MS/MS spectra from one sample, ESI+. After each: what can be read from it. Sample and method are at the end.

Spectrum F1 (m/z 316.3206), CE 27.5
strong (>30%): 60.045 [C2H6NO+] 106.087 [C4H12NO2+] 316.320 [C19H42NO2+ precursor]
medium (5-30%): 57.071 [C4H9+] 70.066 [C4H8N+] 71.086 [C5H11+] 88.076 [C4H10NO+]
weak (<5%): 55.055 [C4H7+] 56.050 58.066 67.055 [C5H7+] 69.071 [C5H9+] 70.041 81.070 [C6H9+] 85.102 [C6H13+] 91.055 93.071 [C7H9+] 95.086 [C7H11+] 119.086 133.101 280.264 298.272
Annotation: Composition C19H42NO2+; not identified further.
Possible structures for C19H41NO2 [M+H]+ (probability): 2-[2-hydroxyethyl(pentadecyl)amino]ethanol, CCCCCCCCCCCCCCCN(CCO)CCO: 0.45; something else: 0.55

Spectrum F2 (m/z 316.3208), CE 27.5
strong (>30%): 60.045 [C2H6NO+] 316.320 [C19H42NO2+ precursor]
medium (5-30%): 57.071 [C4H9+] 58.066 [C3H8N+] 84.081 [C5H10N+] 102.092 [C5H12NO+] 120.102 [C5H14NO2+]
weak (<5%): 55.055 [C4H7+] 57.034 [C3H5O+] 67.055 [C5H7+] 69.071 [C5H9+] 71.086 [C5H11+] 72.081 [C4H10N+] 79.055 [C6H7+] 81.070 [C6H9+] 85.102 [C6H13+] 87.044 [C4H7O2+] 95.086 [C7H11+] 109.101 [C8H13+] 242.284 [C16H36N+ (C3H6O2 lost)] 280.263 298.274
Annotation: Composition C19H42NO2+; not identified further.
Possible structures for C19H42NO2 [M]+ (probability): 2,3-dihydroxypropyl-dimethyl-tetradecylazanium, CCCCCCCCCCCCCC[N+](C)(C)CC(O)CO: 0.42; something else: 0.58

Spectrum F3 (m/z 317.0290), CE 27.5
strong (>30%): 271.024 299.018
medium (5-30%): 68.998 [C3HO2+] 96.045 133.029 [C8H5O2+] 139.003 154.086
weak (<5%): 95.013 97.048 105.034 123.008 131.049 157.029 171.044 187.039 215.034 [C12H7O4+] 243.029 253.013 255.029 272.027 273.038 317.029 [C15H9O8+ precursor]
Annotation: Composition C15H9O8+; not identified further.

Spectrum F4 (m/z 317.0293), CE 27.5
strong (>30%): 139.003 271.024 299.019
medium (5-30%): 68.998 [C3HO2+] 105.034 [C7H5O+] 133.028 [C8H5O2+] 243.028 [C13H7O5+ (C2H2O3 lost)] 317.029 [C15H9O8+ precursor]
weak (<5%): 95.013 111.008 131.049 157.028 161.023 [C9H5O3+] 171.044 187.039 201.003 [C7H5O7+] 215.034 [C12H7O4+] 253.013 255.029 272.027 300.023 302.041
Annotation: Composition C15H9O8+; not identified further.

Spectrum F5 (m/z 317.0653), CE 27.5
strong (>30%): 302.042 [C15H10O7+•] 317.065 [C16H13O7+ precursor]
medium (5-30%): 168.005 [C7H4O5+•] 186.016
weak (<5%): 112.016 135.044 [C8H7O2+] 137.023 [C7H5O3+] 140.010 169.013 [C7H5O5+] 211.039 274.046 301.035 [C15H9O7+ (CH4 lost)] 303.045
Annotation: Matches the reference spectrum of 6-Methoxyluteolin. Formula C16H12O7, ion [M+H]+, structure COc1c(O)cc2oc(-c3ccc(O)c(O)c3)cc(=O)c2c1O. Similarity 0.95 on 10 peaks.

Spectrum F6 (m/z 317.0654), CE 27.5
strong (>30%): 197.044 [C9H9O5+] 302.042 [C15H10O7+•] 317.066 [C16H13O7+ precursor]
medium (5-30%): 136.015 [C7H4O3+•] 154.026 182.021 [C8H6O5+•] 200.031
weak (<5%): 108.021 135.044 137.023 139.002 164.010 167.021 168.005 187.075 198.048 203.106 211.039 229.122 272.087 299.091 303.045
Annotation: Tentative composition C16H13O7+.

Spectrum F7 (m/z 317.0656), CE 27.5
strong (>30%): 302.042 [C15H10O7+•] 317.065 [C16H13O7+ precursor]
medium (5-30%): 168.005 [C7H4O5+•] 186.016 [C7H6O6+•]
weak (<5%): 68.998 86.097 99.008 112.016 127.002 [C5H3O4+] 135.044 [C8H7O2+] 137.023 [C7H5O3+] 140.010 169.013 [C7H5O5+] 188.071 205.097 274.047 301.034 [C15H9O7+ (CH4 lost)] 303.045
Annotation: Neutral formula C16H12O7 ([M+H]+); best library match 6-Methoxyluteolin, SMILES COc1c(O)cc2oc(-c3ccc(O)c(O)c3)cc(=O)c2c1O. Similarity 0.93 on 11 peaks.

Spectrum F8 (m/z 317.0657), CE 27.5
strong (>30%): 302.042 [C15H10O7+•] 317.065 [C16H13O7+ precursor]
medium (5-30%): 168.005 [C7H4O5+•] 169.013 [C7H5O5+] 183.029 [C8H7O5+] 197.044 [C9H9O5+] 245.045 [C13H9O5+ (C3H4O2 lost)]
weak (<5%): 107.050 112.016 131.049 135.044 136.015 137.024 140.010 154.026 164.010 182.021 186.016 200.032 274.047 299.091 303.046
Annotation: Composition C16H13O7+; not identified further.

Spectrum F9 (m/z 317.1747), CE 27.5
strong (>30%): 81.070 [C6H9+] 105.070 [C8H9+] 119.086 [C9H11+] 145.101 [C11H13+] 157.101 [C12H13+] 159.117 [C12H15+] 187.148 225.164 271.169 299.165 [C19H23O3+ (H2O lost)] 317.175 [C19H25O4+ precursor]
medium (5-30%): 91.055 [C7H7+] 95.086 [C7H11+] 131.086 [C10H11+] 133.101 [C10H13+] 143.085 [C11H11+] 169.101 [C13H13+] 171.117 [C13H15+] 173.133 [C13H17+] 211.148 [C16H19+] 253.158 [C18H21O+ (CH2O2 + H2O lost)] 281.154 [C19H21O2+ (2 H2O lost)]
Annotation: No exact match. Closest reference: Gitoxigenin, CC12CCC(O)CC1CCC1C2CCC2(C)C(C3=CC(=O)OC3)C(O)CC12O ([M+H-H2O]+ 373.2373), shifted by -56.0626 (-C4H8). Ion formula C19H25O4+. The scaffold is a hypothesis.

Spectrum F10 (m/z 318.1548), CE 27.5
strong (>30%): 85.029 [C4H5O2+] 121.065 [C8H9O+] 145.049 [C6H9O4+]
medium (5-30%): 57.034 [C3H5O+] 61.029 [C2H5O2+] 69.034 [C4H5O+] 71.050 [C4H7O+] 72.081 81.034 [C5H5O+] 84.045 86.097 91.039 [C3H7O3+] 97.029 [C5H5O2+] 109.029 [C6H5O2+] 127.039 [C6H7O3+] 141.066 156.102 [C8H14NO2+] 163.060 [C6H11O5+] 180.086 [C6H14NO5+] 187.075 [C12H11O2+] 201.123 205.085 [C12H13O3+]
Annotation: Likely formula C14H20O7 ([M+NH4]+, ion C14H24NO7+).
Possible structures for C14H20O7 [M+NH4]+ (probability): Salidroside, OCC1OC(OCCc2ccc(O)cc2)C(O)C(O)C1O: 0.12; OCCc1ccc(OC2OC(CO)C(O)C(O)C2O)cc1: 0.05; something else: 0.83

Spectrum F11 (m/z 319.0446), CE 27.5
strong (>30%): 229.049 [C13H9O4+ (C2H2O4 lost)]
medium (5-30%): 68.998 [C3HO2+] 99.008 [C4H3O3+] 103.055 [C8H7+] 105.034 [C7H5O+] 127.003 [C5H3O4+] 129.034 [C9H5O+] 201.055 [C12H9O3+] 273.039 [C14H9O6+ (CH2O2 lost)] 301.034 [C15H9O7+ (H2O lost)] 319.044 [C15H11O8+ precursor]
weak (<5%): 53.003 71.014 115.055 131.049 [C9H7O+] 139.003 145.013 147.044 173.060 230.053 255.029 257.044
Annotation: Composition C15H11O8+; not identified further.

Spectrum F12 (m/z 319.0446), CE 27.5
strong (>30%): 229.049 [C13H9O4+ (C2H2O4 lost)]
medium (5-30%): 68.998 [C3HO2+] 99.008 [C4H3O3+] 103.055 [C8H7+] 105.034 [C7H5O+] 127.003 [C5H3O4+] 129.034 [C9H5O+] 201.055 [C12H9O3+] 273.039 [C14H9O6+ (CH2O2 lost)] 301.034 [C15H9O7+ (H2O lost)] 319.044 [C15H11O8+ precursor]
weak (<5%): 53.003 71.014 115.055 131.049 [C9H7O+] 139.003 145.013 147.044 173.060 230.053 255.029 257.044
Annotation: Composition C15H11O8+; not identified further.

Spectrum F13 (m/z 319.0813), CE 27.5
strong (>30%): 131.049 [C9H7O+] 215.019 [C8H7O7+]
medium (5-30%): 68.998 [C3HO2+] 83.014 [C4H3O2+] 101.024 [C4H5O3+] 103.055 [C8H7+] 301.070 [C16H13O6+ (H2O lost)]
weak (<5%): 57.034 87.008 105.070 [C8H9+] 111.008 119.034 [C4H7O4+] 127.003 129.019 132.053 145.013 171.029 173.060 191.070 197.008 216.022 217.049
Annotation: Likely formula C16H14O7 ([M+H]+, ion C16H15O7+).

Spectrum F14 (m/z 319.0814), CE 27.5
strong (>30%): 131.049 [C9H7O+] 215.019 [C8H7O7+]
medium (5-30%): 68.998 [C3HO2+] 83.014 [C4H3O2+] 101.024 [C4H5O3+] 103.055 [C8H7+] 105.070 [C8H9+] 119.034 [C4H7O4+] 273.076 [C15H13O5+ (CH2O2 lost)] 301.069
weak (<5%): 57.034 111.008 139.003 145.013 169.013 171.029 183.028 199.023 216.023 273.040 [C14H9O6+ (C2H6O lost)] 301.036 304.048
Annotation: Likely formula C16H14O7 ([M+H]+, ion C16H15O7+).

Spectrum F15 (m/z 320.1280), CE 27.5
strong (>30%): 120.045 [C7H6NO+] 320.128 [C20H18NO3+ precursor]
medium (5-30%): 96.045 [C5H6NO+] 131.049 [C9H7O+] 132.057 [C9H8O+•] 134.060 [C8H8NO+] 135.068 [C8H9NO+•]
weak (<5%): 95.050 121.048 129.070 147.044 185.060 197.095 207.080 225.091 [C15H13O2+ (C5H5NO lost)]
Annotation: Tentative composition C20H18NO3+.

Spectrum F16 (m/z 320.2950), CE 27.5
strong (>30%): 107.049 [C7H7O+] 320.294 [C21H38NO+ precursor]
medium (5-30%): 58.066 [C3H8N+] 212.237 [C14H30N+] 214.253 [C14H32N+]
weak (<5%): 57.071 79.055 95.049 108.053
Annotation: Likely formula C21H38NO ([M]+, ion C21H38NO+).
Possible structures for C21H38NO [M]+ (probability): dodecyl-[(3-hydroxyphenyl)methyl]-dimethylazanium, CCCCCCCCCCCC[N+](C)(C)Cc1cccc(O)c1: 0.15; CCCCCCCCCCCC[N+](C)(C)Cc1ccc(O)cc1 (in silico): 0.14; dodecyl-[(2-hydroxyphenyl)methyl]-dimethylazanium, CCCCCCCCCCCC[N+](C)(C)Cc1ccccc1O: 0.12; something else: 0.59

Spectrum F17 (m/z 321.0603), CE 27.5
strong (>30%): 231.065 [C13H11O4+ (C2H2O4 lost)] 257.044 [C14H9O5+ (CH2O2 + H2O lost)] 275.055 [C14H11O6+ (CH2O2 lost)] 321.060 [C15H13O8+ precursor]
medium (5-30%): 68.998 [C3HO2+] 71.013 [C3H3O2+] 113.023 [C5H5O3+] 119.049 [C8H7O+] 121.029 [C7H5O2+] 139.003 145.028 [C9H5O2+] 147.044 [C9H7O2+] 157.013 [C6H5O5+] 157.065 [C11H9O+] 163.039 [C9H7O3+] 213.055 [C13H9O3+] 229.050 [C13H9O4+ (C2H4O4 lost)] 241.049 [C14H9O4+ (CH4O4 lost)] 247.060 [C13H11O5+ (C2H2O3 lost)] 259.060 [C14H11O5+ (CH2O3 lost)] 285.039 [C15H9O6+ (2 H2O lost)] 303.049 [C15H11O7+ (H2O lost)]
Annotation: Likely formula C15H12O8 ([M+H]+, ion C15H13O8+).

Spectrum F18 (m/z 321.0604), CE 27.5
strong (>30%): 257.044 [C14H9O5+ (CH2O2 + H2O lost)] 275.055 [C14H11O6+ (CH2O2 lost)] 321.060 [C15H13O8+ precursor]
medium (5-30%): 68.998 [C3HO2+] 71.013 [C3H3O2+] 113.024 [C5H5O3+] 119.049 [C8H7O+] 121.029 [C7H5O2+] 123.008 139.002 145.028 [C9H5O2+] 147.044 [C9H7O2+] 157.013 [C6H5O5+] 157.065 [C11H9O+] 213.054 [C13H9O3+] 229.049 [C13H9O4+ (C2H4O4 lost)] 231.065 [C13H11O4+ (C2H2O4 lost)] 241.049 [C14H9O4+ (CH4O4 lost)] 247.060 [C13H11O5+ (C2H2O3 lost)] 259.060 [C14H11O5+ (CH2O3 lost)] 285.039 [C15H9O6+ (2 H2O lost)] 303.049 [C15H11O7+ (H2O lost)]
Annotation: Likely formula C15H12O8 ([M+H]+, ion C15H13O8+).

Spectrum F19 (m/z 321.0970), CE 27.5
strong (>30%): 147.044 [C9H7O2+] 187.075 [C12H11O2+] 229.086 [C14H13O3+ (C2H4O4 lost)] 275.091 [C15H15O5+ (CH2O2 lost)] 321.097 [C16H17O7+ precursor]
medium (5-30%): 119.049 [C8H7O+] 131.086 [C10H11+] 141.070 [C11H9+] 144.057 [C10H8O+•] 157.065 [C11H9O+] 159.081 [C11H11O+] 169.064 [C12H9O+] 177.055 [C10H9O3+] 181.050 [C9H9O4+] 197.060 [C13H9O2+] 215.070 [C13H11O3+] 218.093 [C13H14O3+•] 219.101 [C13H15O3+] 247.097 [C14H15O4+ (C2H2O3 lost)] 257.045 [C14H9O5+ (C2H8O2 lost)] 257.081 [C15H13O4+ (CH2O2 + H2O lost)] 303.086 [C16H15O6+ (H2O lost)]
Annotation: Likely formula C16H16O7 ([M+H]+, ion C16H17O7+).

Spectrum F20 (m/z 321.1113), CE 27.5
strong (>30%): 56.050 [C3H6N+] 61.012 [C2H5S+] 88.040 [C3H6NO2+] 102.055 [C4H8NO2+] 104.053 [C4H10NS+] 146.063 [C6H12NOS+] 148.060 [C5H10NO4+] 177.054 [C10H9O3+]
medium (5-30%): 60.045 [C2H6NO+] 68.998 [C3HO2+] 69.034 [C4H5O+] 70.066 [C4H8N+] 72.081 [C4H10N+] 84.081 [C5H10N+] 85.029 [C4H5O2+] 98.061 [C5H8NO+] 117.034 [C8H5O+] 127.039 [C6H7O3+] 145.028 [C9H5O2+] 174.059 [C7H12NO2S+] 185.008 [C7H5O6+] 277.155
Annotation: Likely formula C12H20N2O6S ([M+H]+, ion C12H21N2O6S+).
Possible structures for C12H20N2O6S [M+H]+ (probability): CSCCC(NC(C)=O)C(=O)NC(CCC(=O)O)C(=O)O (in silico): 0.23; something else: 0.77

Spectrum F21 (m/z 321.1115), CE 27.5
strong (>30%): 56.050 [C3H6N+] 61.012 [C2H5S+] 84.045 [C4H6NO+] 102.055 [C4H8NO2+] 104.053 [C4H10NS+] 130.050 [C5H8NO3+] 145.028 [C9H5O2+] 146.063 [C6H12NOS+] 148.060 [C5H10NO4+] 177.054 [C10H9O3+]
medium (5-30%): 68.998 [C3HO2+] 69.034 [C4H5O+] 72.082 [C4H10N+] 98.060 [C5H8NO+] 117.034 [C8H5O+] 174.058 [C7H12NO2S+] 185.008 [C7H5O6+]
weak (<5%): 85.029 [C4H5O2+] 98.976 116.986 266.117 275.056
Annotation: Likely formula C12H20N2O6S ([M+H]+, ion C12H21N2O6S+). Class: Carboxylic acids and derivatives.
Possible structures for C12H20N2O6S [M+H]+ (probability): CSCCC(NC(C)=O)C(=O)NC(CCC(=O)O)C(=O)O (in silico): 0.23; something else: 0.77

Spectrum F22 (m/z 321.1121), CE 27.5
strong (>30%): 289.086 [C19H13O3+ (CH4O lost)] 321.112 [C20H17O4+ precursor]
medium (5-30%): 207.080 [C15H11O+] 218.072 [C16H10O+•] 229.065 [C17H9O+ (C3H8O3 lost)] 235.075 [C16H11O2+ (C4H6O2 lost)] 246.067 [C17H10O2+•] 247.075 [C17H11O2+ (C3H6O2 lost)] 261.091 [C18H13O2+ (C2H4O2 lost)] 263.070 [C17H11O3+ (C3H6O lost)] 274.062 [C18H10O3+•] 275.071 [C18H11O3+ (C2H6O lost)] 277.086 [C18H13O3+ (C2H4O lost)] 278.093 [C18H14O3+•] 290.093 291.066 [C18H11O4+ (C2H6 lost)] 306.088 [C19H14O4+•]
weak (<5%): 219.080 [C16H11O+] 250.098 [C17H14O2+•] 258.068 [C18H10O2+•] 259.076 [C18H11O2+ (C2H6O2 lost)] 262.098
Annotation: Composition C20H17O4+; not identified further.

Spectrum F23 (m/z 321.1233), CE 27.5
strong (>30%): 193.061 [C9H9N2O3+] 217.061 [C11H9N2O3+] 321.123 [C19H17N2O3+ precursor]
medium (5-30%): 133.076 [C8H9N2+] 175.050 [C9H7N2O2+] 189.066 [C10H9N2O2+] 235.071
weak (<5%): 68.998 103.055 121.028 131.049 [C9H7O+] 161.071 [C9H9N2O+] 173.071 [C10H9N2O+] 179.081 [C9H11N2O2+] 218.045 218.064 229.049 231.065 241.049 257.045 275.055 303.050
Annotation: Likely formula C19H16N2O3 ([M+H]+, ion C19H17N2O3+).

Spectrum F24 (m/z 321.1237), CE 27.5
strong (>30%): 217.061 [C11H9N2O3+] 321.123 [C19H17N2O3+ precursor]
medium (5-30%): 131.049 [C9H7O+] 189.066 [C10H9N2O2+] 193.061 [C9H9N2O3+] 218.045 257.044
weak (<5%): 68.998 103.054 121.028 121.076 122.024 133.076 157.013 161.071 175.050 189.030 218.064 229.050 235.071 275.053 303.048
Annotation: Likely formula C19H16N2O3 ([M+H]+, ion C19H17N2O3+).

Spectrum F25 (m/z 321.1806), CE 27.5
strong (>30%): 86.097 [C5H12N+] 120.081 [C8H10N+] 128.107 [C7H14NO+] 166.086 [C9H12NO2+]
medium (5-30%): 103.055 [C8H7+] 147.044 [C9H7O2+] 156.102 [C8H14NO2+]
weak (<5%): 79.055 81.034 91.055 93.070 119.049 [C8H7O+] 121.084 131.049 133.065 145.028 149.060 177.054 187.075 257.044 275.091 306.053
Annotation: Likely formula C17H24N2O4 ([M+H]+, ion C17H25N2O4+).
Possible structures for C17H24N2O4 [M+H]+ (probability): CC(=O)NC(CC(C)C)C(=O)NC(Cc1ccccc1)C(=O)O: 0.20; CCC(C)C(NC(C)=O)C(=O)NC(Cc1ccccc1)C(=O)O (in silico): 0.16; something else: 0.64

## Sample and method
Organism listed for the study: Scutellaria barbata
Acquired on: Q Exactive
Dataset: Reference metabolome of Scutellaria barbata, several tissues, redundant spectra removed
